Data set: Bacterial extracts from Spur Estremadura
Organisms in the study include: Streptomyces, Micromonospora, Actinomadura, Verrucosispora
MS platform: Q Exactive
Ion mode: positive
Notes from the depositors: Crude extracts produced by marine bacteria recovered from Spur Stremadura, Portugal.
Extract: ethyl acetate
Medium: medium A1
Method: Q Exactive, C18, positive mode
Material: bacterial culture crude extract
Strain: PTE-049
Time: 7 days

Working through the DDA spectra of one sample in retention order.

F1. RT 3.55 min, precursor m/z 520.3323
89.060	100	C4H9O2+ (*CCOCCO)
133.086	72	C6H13O3+ (*CCOCCOCCO)
177.112	21	C8H17O4+ (*CCOCCOCCOCCO)
503.306	14	C22H47O12+ loss of NH3
87.045	6	C4H7O2+
252.919	5
-> C22H46O12, seen as [M+NH4]+. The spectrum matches undecaethylene glycol, OCCOCCOCCOCCOCCOCCOCCOCCOCCOCCOCCO (MSI level 2).

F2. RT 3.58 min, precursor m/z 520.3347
89.060	100	C4H9O2+
133.086	67	C6H13O3+
177.112	22	C8H17O4+
503.308	14	C22H47O12+ loss of NH3
308.256	9
308.227	7
87.044	6	C4H7O2+
77.061	6
308.284	5
77.065	5
308.156	4
136.061	4
166.974	4
308.318	4
-> Tentative: undecaethylene glycol (C22H46O12, [M+NH4]+), OCCOCCOCCOCCOCCOCCOCCOCCOCCOCCOCCO, or a close isomer.

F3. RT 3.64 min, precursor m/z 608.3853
89.060	100	C4H9O2+
133.086	68	C6H13O3+
177.112	17	C8H17O4+
87.045	13	C4H7O2+
591.359	9
131.070	5
-> Tentative: HO-PEG13-OH (C26H54O14, [M+NH4]+), OCCOCCOCCOCCOCCOCCOCCOCCOCCOCCOCCOCCOCCO, or a close isomer.

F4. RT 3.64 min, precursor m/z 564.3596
89.060	100	C4H9O2+ (*CCOCCO)
133.086	64	C6H13O3+ (*CCOCCOCCO)
177.112	20	C8H17O4+ (*CCOCCOCCOCCO)
87.045	15	C4H7O2+
547.331	11	C24H51O13+ loss of NH3
131.070	4	C6H11O3+
-> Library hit: dodecaethylene glycol; C24H50O13; [M+NH4]+; O(CCOCCOCCO)CCOCCOCCOCCOCCOCCOCCOCCOCCO.

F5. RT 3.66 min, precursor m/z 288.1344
195.076	100	C9H11N2O3+ loss of C6H7N
125.071	40	C6H9N2O+
153.066	14	C7H9N2O2+
288.134	8	C15H18N3O3+ precursor
174.055	6	C10H8NO2+
-> The ion is C15H18N3O3+. Estimated probability 1.00.

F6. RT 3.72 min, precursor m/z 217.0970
100.040	100	C4H6NO2+
175.087	71	C10H11N2O+ loss of C2H2O
118.065	40	C8H8N+ loss of C4H5NO2
157.076	40	C10H9N2+ loss of C2H4O2
158.060	32	C10H8NO+ loss of C2H5NO
130.065	23	C9H8N+ loss of C3H5NO2
217.096	9	C12H13N2O2+ precursor
171.092	7	C11H11N2+ loss of CH2O2
199.086	5	C12H11N2O+ loss of H2O
-> The ion is C12H13N2O2+. Estimated probability 1.00.

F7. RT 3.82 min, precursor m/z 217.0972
100.040	100	C4H6NO2+
175.086	70	C10H11N2O+ loss of C2H2O
118.065	42	C8H8N+ loss of C4H5NO2
157.076	37	C10H9N2+ loss of C2H4O2
158.060	30	C10H8NO+ loss of C2H5NO
130.065	23	C9H8N+ loss of C3H5NO2
217.097	7	C12H13N2O2+ precursor
171.091	7	C11H11N2+ loss of CH2O2
199.086	6	C12H11N2O+ loss of H2O
-> The ion is C12H13N2O2+. Estimated probability 1.00.

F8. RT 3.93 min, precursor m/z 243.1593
161.132	100	C12H17+ loss of CH6O4
133.065	26	C9H9O+
119.086	25	C9H11+
105.070	22	C8H9+
207.138	21	C13H19O2+ loss of 2 H2O
225.148	20	C13H21O3+ loss of H2O
151.075	18
95.086	18	C7H11+
189.127	18	C13H17O+ loss of 3 H2O
107.086	18	C8H11+
107.049	16	C7H7O+
109.101	15	C8H13+
197.153	14	C12H21O2+ loss of CH2O2
147.117	13	C11H15+ loss of C2H8O4
-> The ion is C13H23O4+. Estimated probability 1.00.

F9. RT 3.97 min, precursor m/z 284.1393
130.065	100	C9H8N+ indolylmethyl (quinolinium)
284.139	22	C16H18N3O2+ precursor
170.060	12	C11H8NO+
132.081	7	C9H10N+ (*Cc1c[nH]c2ccccc12)
-> cyclo(L-Trp-L-Pro), C16H17N3O2, [M+H]+, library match (level 2). SMILES O=C1NC(Cc2c[nH]c3ccccc23)C(=O)N2CCCC12

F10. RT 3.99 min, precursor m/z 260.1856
225.148	100	C13H21O3+ loss of H2O + NH3
161.132	68	C12H17+ loss of CH9NO4
207.138	41	C13H19O2+ loss of 2 H2O + NH3
197.154	28	C12H21O2+ loss of CH5NO2
189.127	22	C13H17O+ loss of H9NO3
133.065	20	C9H9O+
179.143	13	C12H19O+ loss of CH7NO3
107.086	13	C8H11+
119.086	12	C9H11+
147.117	12	C11H15+
107.049	11	C7H7O+
105.070	10	C8H9+
95.086	10	C7H11+
109.101	8	C8H13+
-> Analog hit: a known compound | CCCCCCC(O)CC=CC(=O)O | [M+CH3CN+H]+ | delta +18.0106 | +H2O. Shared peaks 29, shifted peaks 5. Ion formula C13H26NO4+. The link is tentative.

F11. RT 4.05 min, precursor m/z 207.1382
161.132	100	C12H17+ loss of CH2O2
119.086	36	C9H11+ loss of C4H8O2
105.070	27	C8H9+
207.137	20	C13H19O2+ precursor
89.060	19
119.049	18	C8H7O+ loss of C5H12O
109.101	17	C8H13+ loss of C5H6O2
133.101	17	C10H13+ loss of C3H6O2
81.070	14	C6H9+
95.086	14	C7H11+
189.127	13	C13H17O+ loss of H2O
133.065	13	C9H9O+ loss of C4H10O
147.117	13	C11H15+ loss of C2H4O2
107.086	12	C8H11+
-> The ion is C13H19O2+. Estimated probability 1.00.

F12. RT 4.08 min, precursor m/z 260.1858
225.148	100	C13H21O3+ loss of H2O + NH3
161.132	88	C12H17+ loss of CH9NO4
207.138	44	C13H19O2+ loss of 2 H2O + NH3
197.154	25	C12H21O2+ loss of CH5NO2
189.127	21	C13H17O+ loss of H9NO3
133.065	18	C9H9O+
137.060	16	C8H9O2+
179.143	16	C12H19O+ loss of CH7NO3
119.086	16	C9H11+
107.086	14	C8H11+
147.117	12	C11H15+
105.070	11	C8H9+
95.086	11	C7H11+
107.049	10	C7H7O+
-> Level 3: related to the [M+CH3CN+H]+ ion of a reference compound, CCCCCCC(O)CC=CC(=O)O, with +H2O (+18.0106 Da). 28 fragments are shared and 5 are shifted. Ion formula C13H26NO4+. The scaffold is a hypothesis.

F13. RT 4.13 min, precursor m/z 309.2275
117.091	100	C6H13O2+
175.133	20	C9H19O3+
160.079	20
245.070	11
115.076	7	C6H11O2+
309.226	7	C15H33O6+ precursor
263.081	6
189.138	6
99.081	6	C6H11O+
148.042	5
81.070	5	C6H9+
105.070	5	C8H9+
-> Ion C15H33O6+, likely [M+H]+ of C15H32O6; structure open. Estimated probability 0.95.
Candidates for C15H32O6 [M+H]+, with the chance of each: OCCCOCCCOCCCOCCCOCCCO, p=9%; PPG (5), CC(O)COC(C)COC(C)COC(C)COC(C)CO, p=6%; none of these, p=85%

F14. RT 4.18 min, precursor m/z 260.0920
260.092	100	C14H14NO4+ precursor
162.055	18	C9H8NO2+ loss of C5H6O2
136.076	15	C8H10NO+
161.132	11
97.029	8	C5H5O2+
137.060	5	C8H9O2+
125.023	5	C6H5O3+
232.096	4	C13H14NO3+ loss of CO
207.138	4
225.148	4
186.091	4	C12H12NO+ loss of C2H2O3
144.081	4	C10H10N+
204.065	3	C11H10NO3+ loss of C3H4O
120.044	3	C7H6NO+
-> Ion C14H14NO4+, likely [M+H]+ of C14H13NO4; structure open. Estimated probability 0.94.
Candidates for C14H13NO4 [M+H]+, with the chance of each: Albidopyrone, CC(=O)Nc1ccc(-c2cc(O)c(C)c(=O)o2)cc1, p=45%; none of these, p=55%

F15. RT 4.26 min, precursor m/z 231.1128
114.055	100	C5H8NO2+
175.087	73	C10H11N2O+ loss of C3H4O
86.061	45	C4H8NO+
118.065	37	C8H8N+
157.076	33	C10H9N2+ loss of C3H6O2
158.060	33	C10H8NO+ loss of C3H7NO
130.065	27	C9H8N+
231.113	15	C13H15N2O2+ precursor
185.107	8	C12H13N2+ loss of CH2O2
213.102	8	C13H13N2O+ loss of H2O
-> The ion is C13H15N2O2+. Class: Indoles and derivatives. Estimated probability 1.00.

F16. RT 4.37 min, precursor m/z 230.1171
171.080	100	C12H11O+ loss of C2H5NO
213.091	66	C14H13O2+ loss of NH3
137.060	25	C8H9O2+ loss of C6H7N
195.102	23
230.118	23	C14H16NO2+ precursor
188.107	14	C12H14NO+ loss of C2H2O
95.086	10	C7H11+
143.085	10	C11H11+ loss of C3H5NO2
213.112	10
177.128	9
113.060	8	C6H9O2+
165.944	8
128.062	8
108.044	8	C6H6NO+
-> The ion is C14H16NO2+. Estimated probability 0.93.

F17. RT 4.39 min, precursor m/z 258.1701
223.133	100	C13H19O3+ loss of H2O + NH3
163.112	36	C11H15O+ loss of C2H9NO3
181.122	24	C11H17O2+ loss of C2H7NO2
241.143	23	C13H21O4+ loss of NH3
205.122	23	C13H17O2+ loss of 2 H2O + NH3
123.117	14	C9H15+
145.101	13	C11H13+
135.117	11	C10H15+
177.127	11	C12H17O+ loss of CH7NO3
159.117	9	C12H15+ loss of CH9NO4
187.112	8	C13H15O+ loss of H9NO3
119.086	7	C9H11+
133.065	7	C9H9O+
101.024	6	C4H5O3+
-> Ion C13H24NO4+, likely [M+NH4]+ of C13H20O4; structure open. Estimated probability 0.99.

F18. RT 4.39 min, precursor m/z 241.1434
163.112	100	C11H15O+ loss of C2H6O3
223.133	84	C13H19O3+ loss of H2O
181.122	51	C11H17O2+ loss of C2H4O2
145.101	43	C11H13+ loss of C2H8O4
135.117	40	C10H15+
205.122	39	C13H17O2+ loss of 2 H2O
159.117	26	C12H15+ loss of CH6O4
123.117	25	C9H15+
177.127	24	C12H17O+ loss of CH2O2 + H2O
133.065	23
119.086	22	C9H11+
123.081	22	C8H11O+
105.070	21	C8H9+
81.070	21	C6H9+
-> The ion is C13H21O4+. Estimated probability 1.00.

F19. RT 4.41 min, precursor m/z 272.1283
213.091	100	C14H13O2+ loss of C2H5NO
230.117	76	C14H16NO2+ loss of C2H2O
171.080	36	C12H11O+
209.117	17
272.128	16	C16H18NO3+ precursor
188.107	15	C12H14NO+ loss of C4H4O2
171.044	7	C11H7O2+
195.080	7	C14H11O+ loss of C2H7NO2
-> The ion is C16H18NO3+. Estimated probability 1.00.

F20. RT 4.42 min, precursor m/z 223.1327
163.112	100	C11H15O+ loss of C2H4O2
145.101	51	C11H13+ loss of C2H6O3
135.117	44	C10H15+ loss of C3H4O3
181.122	37	C11H17O2+ loss of C2H2O
159.117	35	C12H15+ loss of CH2O2 + H2O
140.962	34
223.132	33	C13H19O3+ precursor
105.070	30	C8H9+
133.065	29	C9H9O+ loss of C4H10O2
81.070	29	C6H9+
158.972	29
119.086	28	C9H11+
123.081	27	C8H11O+
195.151	26
-> The ion is C13H19O3+. Estimated probability 1.00.
